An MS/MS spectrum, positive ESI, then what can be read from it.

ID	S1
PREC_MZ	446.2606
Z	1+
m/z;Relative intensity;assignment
70.0654;24;C4H8N+
72.0810;19;C4H10N+
84.0444;10;C4H6NO+
84.0808;65;C5H10N+
86.0965;75;C5H12N+
101.0708;8;C4H9N2O+
102.0549;10;C4H8NO2+
129.1022;100;
130.0863;30;C6H12NO2+
130.1058;12;
143.1180;15;C7H15N2O+
147.0763;9;C5H11N2O3+
147.1127;37;C6H15N2O2+
159.0765;8;C6H11N2O3+
171.1127;8;C8H15N2O2+
187.0716;9;C7H11N2O4+
201.1232;12;C9H17N2O3+
446.2608;42;C19H36N5O7+ (precursor)
ID: Likely formula C19H35N5O7 ([M+H]+, ion C19H36N5O7+). RT 0.3 min.

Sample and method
Species: Mus musculus
Instrument: Q Exactive
Study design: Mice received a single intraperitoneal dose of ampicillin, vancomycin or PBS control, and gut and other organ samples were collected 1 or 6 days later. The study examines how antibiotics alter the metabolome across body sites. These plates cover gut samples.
Sample metadata: extract: methanol-water (1:1); material: ileum; method: reverse phase C18, positive ESI, Q Exactive
Dataset: ABX 3D Mouse Plates 1-16
